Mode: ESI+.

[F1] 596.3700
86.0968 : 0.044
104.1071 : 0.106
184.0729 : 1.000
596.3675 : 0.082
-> Lipid: LPC 24:6 (C32H54NO7P, [M+H]+). The chain is known only by its carbons and double bonds. It comes off at 1.9 min. Collision energy 25.
Assigned peaks: 86.0968: C5H12N+ | 104.1071: C5H14NO+ | 184.0729: C5H15NO4P+ | 596.3675: C32H55NO7P+ precursor

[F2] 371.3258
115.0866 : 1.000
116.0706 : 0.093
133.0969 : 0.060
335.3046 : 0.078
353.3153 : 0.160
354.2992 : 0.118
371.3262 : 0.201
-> The ion is C21H43N2O3+. It comes off at 1.9 min. Collision energy 25.
Assigned peaks: 115.0866: C5H11N2O+ | 116.0706: C5H10NO2+ | 133.0969: C5H13N2O2+ | 353.3153: C21H41N2O2+ (H2O lost) | 354.2992: C21H40NO3+ (NH3 lost) | 371.3262: C21H43N2O3+ precursor

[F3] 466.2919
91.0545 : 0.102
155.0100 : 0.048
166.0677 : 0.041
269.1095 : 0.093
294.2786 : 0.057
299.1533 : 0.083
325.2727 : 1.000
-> lysophosphatidylethanolamine; LPE 17:1; C22H44NO7P; [M+H]+. Double-bond position and branching are not determined. It comes off at 1.9 min. Collision energy 25.
Assigned peaks: 91.0545: C7H7+ | 155.0100: C3H8O5P+ | 294.2786: C19H36NO+ (C3H9O6P lost)

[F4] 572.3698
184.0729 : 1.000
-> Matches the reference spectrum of LPC 22:4: C30H54NO7P, ion [M+H]+. It comes off at 1.9 min. Collision energy 25.
Assigned peaks: 184.0729: C5H15NO4P+

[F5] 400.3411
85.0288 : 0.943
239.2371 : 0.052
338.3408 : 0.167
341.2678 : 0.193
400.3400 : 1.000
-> acylcarnitine; CAR 16:0; C23H45NO4; [M+H]+. It comes off at 1.9 min. Collision energy 25.
Assigned peaks: 85.0288: C4H5O2+ | 239.2371: C16H31O+ (C7H15NO3 lost) | 338.3408: C22H44NO+ (CH2O3 lost) | 341.2678: C20H37O4+ (C3H9N lost) | 400.3400: C23H46NO4+ precursor

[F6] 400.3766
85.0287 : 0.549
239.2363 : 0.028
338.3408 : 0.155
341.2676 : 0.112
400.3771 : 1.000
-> The ion is C24H50NO3+. It comes off at 1.9 min. Collision energy 25.
Structure candidates for C24H49NO3 [M+H]+, most likely first: 20% CCCCCCCCC=CCCCCCCCCN(CCO)CCOCCO | 5% N,N-bis(2-hydroxyethyl)icosanamide, CCCCCCCCCCCCCCCCCCCC(=O)N(CCO)CCO | 75% other
Assigned peaks: 85.0287: C4H5O2+ | 239.2363: C16H31O+ (C8H19NO2 lost) | 338.3408: C22H44NO+ (C2H6O2 lost) | 400.3771: C24H50NO3+ precursor

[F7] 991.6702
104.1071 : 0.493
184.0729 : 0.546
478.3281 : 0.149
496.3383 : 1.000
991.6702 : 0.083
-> The ion is C48H101N2O14P2+. It comes off at 1.9 min. Collision energy 25.
Assigned peaks: 104.1071: C5H14NO+ | 184.0729: C5H15NO4P+ | 478.3281: C24H49NO6P+ | 991.6702: C48H101N2O14P2+ precursor

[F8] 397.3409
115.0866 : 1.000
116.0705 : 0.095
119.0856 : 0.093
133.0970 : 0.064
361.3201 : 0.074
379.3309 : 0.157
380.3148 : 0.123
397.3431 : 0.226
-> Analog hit: Ornithine-C19:0 | CCCCCCCCCCCCCCCCCCC(=O)NC(CCCN)C(=O)O | [M+H]+ | delta -16.0313 | -CH4. Likely C23H44N2O3, observed as [M+H]+. The link is tentative. It comes off at 2.0 min. Collision energy 25.
Assigned peaks: 115.0866: C5H11N2O+ | 116.0705: C5H10NO2+ | 133.0970: C5H13N2O2+ | 379.3309: C23H43N2O2+ (H2O lost) | 380.3148: C23H42NO3+ (NH3 lost) | 397.3431: C23H45N2O3+ precursor

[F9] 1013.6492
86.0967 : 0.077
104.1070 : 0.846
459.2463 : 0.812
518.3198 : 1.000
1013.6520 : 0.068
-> The ion is C48H100N2NaO14P2+. Likely class: Glycerophospholipids. It comes off at 2.0 min. Collision energy 25.
Assigned peaks: 86.0967: C5H12N+ | 104.1070: C5H14NO+ | 1013.6520: C48H100N2NaO14P2+ precursor

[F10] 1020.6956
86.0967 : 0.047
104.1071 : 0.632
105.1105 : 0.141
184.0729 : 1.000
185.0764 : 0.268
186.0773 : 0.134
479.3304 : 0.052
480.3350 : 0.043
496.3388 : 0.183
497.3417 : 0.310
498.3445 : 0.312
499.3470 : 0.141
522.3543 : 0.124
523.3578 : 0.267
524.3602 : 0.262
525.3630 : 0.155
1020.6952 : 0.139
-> Unassigned. It comes off at 2.0 min. Collision energy 25.

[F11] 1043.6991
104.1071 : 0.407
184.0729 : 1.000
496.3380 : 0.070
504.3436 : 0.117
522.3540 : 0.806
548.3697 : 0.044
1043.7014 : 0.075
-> The ion is C52H105N2O14P2+. Likely class: Glycerophospholipids. It comes off at 2.1 min. Collision energy 25.
Assigned peaks: 104.1071: C5H14NO+ | 184.0729: C5H15NO4P+ | 504.3436: C26H51NO6P+ | 1043.7014: C52H105N2O14P2+ precursor

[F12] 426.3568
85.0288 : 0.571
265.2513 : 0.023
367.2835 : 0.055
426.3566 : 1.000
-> The ion is C25H48NO4+. Likely class: Fatty Acyls. It comes off at 2.1 min. Collision energy 25.
Assigned peaks: 85.0288: C4H5O2+ | 367.2835: C22H39O4+ (C3H9N lost) | 426.3566: C25H48NO4+ precursor

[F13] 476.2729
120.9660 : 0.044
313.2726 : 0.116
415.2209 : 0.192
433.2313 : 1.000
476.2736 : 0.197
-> LPE 16:0, C21H44NO7P, [M+Na]+ (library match). The spectrum gives chain length, not branching or attachment site. It comes off at 2.1 min. Collision energy 25.
Assigned peaks: 415.2209: C19H37NaO6P+ (C2H7NO lost) | 433.2313: C19H39NaO7P+ (C2H5N lost) | 476.2736: C21H44NNaO7P+ precursor

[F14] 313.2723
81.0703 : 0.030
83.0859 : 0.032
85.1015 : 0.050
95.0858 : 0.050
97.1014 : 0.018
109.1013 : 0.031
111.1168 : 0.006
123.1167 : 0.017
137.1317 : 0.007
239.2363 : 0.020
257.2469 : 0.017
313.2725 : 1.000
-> The ion is C19H37O3+. Likely class: Glycerolipids. Possibly formed in the source. It comes off at 2.1 min. Collision energy 25.
Assigned peaks: 81.0703: C6H9+ | 83.0859: C6H11+ | 85.1015: C6H13+ | 95.0858: C7H11+ | 97.1014: C7H13+ | 109.1013: C8H13+ | 111.1168: C8H15+ | 123.1167: C9H15+ (C10H22O3 lost) | 137.1317: C10H17+ (C9H20O3 lost) | 239.2363: C16H31O+ (C3H6O2 lost) | 257.2469: C16H33O2+ (C3H4O lost) | 313.2725: C19H37O3+ precursor

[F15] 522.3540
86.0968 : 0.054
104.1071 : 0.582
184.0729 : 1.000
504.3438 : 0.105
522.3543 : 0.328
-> LPC 18:1, C26H52NO7P, [M+H]+; lysophosphatidylcholine by its class-specific fragments. It comes off at 2.1 min. Collision energy 25.
Assigned peaks: 86.0968: C5H12N+ | 104.1071: C5H14NO+ | 184.0729: C5H15NO4P+ | 504.3438: C26H51NO6P+ (H2O lost) | 522.3543: C26H53NO7P+ precursor

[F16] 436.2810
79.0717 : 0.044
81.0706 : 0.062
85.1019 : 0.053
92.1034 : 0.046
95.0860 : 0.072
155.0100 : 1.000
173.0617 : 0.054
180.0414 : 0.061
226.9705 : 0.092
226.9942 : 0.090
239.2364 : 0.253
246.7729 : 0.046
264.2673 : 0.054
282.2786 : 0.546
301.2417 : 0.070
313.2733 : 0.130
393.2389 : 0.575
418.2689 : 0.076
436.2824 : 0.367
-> The ion is C21H43NO6P+. Likely class: Glycerophospholipids. It comes off at 2.1 min. Collision energy 25.
Assigned peaks: 81.0706: C6H9+ | 85.1019: C6H13+ | 95.0860: C7H11+ | 155.0100: C3H8O5P+ | 180.0414: C5H11NO4P+ | 239.2364: C16H31O+ (C5H12NO5P lost) | 282.2786: C18H36NO+ (C3H7O5P lost) | 313.2733: C19H37O3+ (C2H6NO3P lost) | 393.2389: C19H38O6P+ (C2H5N lost) | 436.2824: C21H43NO6P+ precursor

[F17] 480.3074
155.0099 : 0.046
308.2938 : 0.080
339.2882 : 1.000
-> Lipid: LPE 18:1 (C23H46NO7P, [M+H]+). The chain is known only by its carbons and double bonds. It comes off at 2.2 min. Collision energy 25.
Assigned peaks: 155.0099: C3H8O5P+

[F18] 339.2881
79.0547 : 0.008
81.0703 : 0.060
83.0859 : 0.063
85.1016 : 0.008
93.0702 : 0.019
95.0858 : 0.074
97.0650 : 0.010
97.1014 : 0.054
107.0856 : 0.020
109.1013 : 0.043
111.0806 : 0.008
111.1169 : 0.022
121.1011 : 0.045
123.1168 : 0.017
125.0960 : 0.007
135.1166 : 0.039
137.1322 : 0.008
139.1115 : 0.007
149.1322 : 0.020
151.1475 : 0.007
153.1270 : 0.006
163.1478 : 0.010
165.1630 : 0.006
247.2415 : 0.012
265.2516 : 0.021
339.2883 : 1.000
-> The ion is C21H39O3+. Likely class: Glycerolipids. Possibly formed in the source. It comes off at 2.2 min. Collision energy 25.
Assigned peaks: 79.0547: C6H7+ | 81.0703: C6H9+ | 83.0859: C6H11+ | 85.1016: C6H13+ | 93.0702: C7H9+ | 95.0858: C7H11+ | 97.0650: C6H9O+ | 97.1014: C7H13+ | 107.0856: C8H11+ | 109.1013: C8H13+ | 111.0806: C7H11O+ | 111.1169: C8H15+ | 121.1011: C9H13+ | 123.1168: C9H15+ | 125.0960: C8H13O+ | 135.1166: C10H15+ | 137.1322: C10H17+ | 139.1115: C9H15O+ | 149.1322: C11H17+ (C10H22O3 lost) | 151.1475: C11H19+ (C10H20O3 lost) | 153.1270: C10H17O+ (C11H22O2 lost) | 163.1478: C12H19+ (C9H20O3 lost) | 247.2415: C18H31+ (C3H8O3 lost) | 339.2883: C21H39O3+ precursor

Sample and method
Sample origin: Mus musculus
MS platform: Thermo Q Exactive Plus Orbitrap
Study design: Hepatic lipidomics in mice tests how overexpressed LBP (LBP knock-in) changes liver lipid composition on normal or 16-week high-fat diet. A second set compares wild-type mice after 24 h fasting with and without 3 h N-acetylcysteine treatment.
Method: positive mode, reversed phase C18
Material: liver
Treatment: 24 h fasting, no NAC
Genotype: wild type
Sample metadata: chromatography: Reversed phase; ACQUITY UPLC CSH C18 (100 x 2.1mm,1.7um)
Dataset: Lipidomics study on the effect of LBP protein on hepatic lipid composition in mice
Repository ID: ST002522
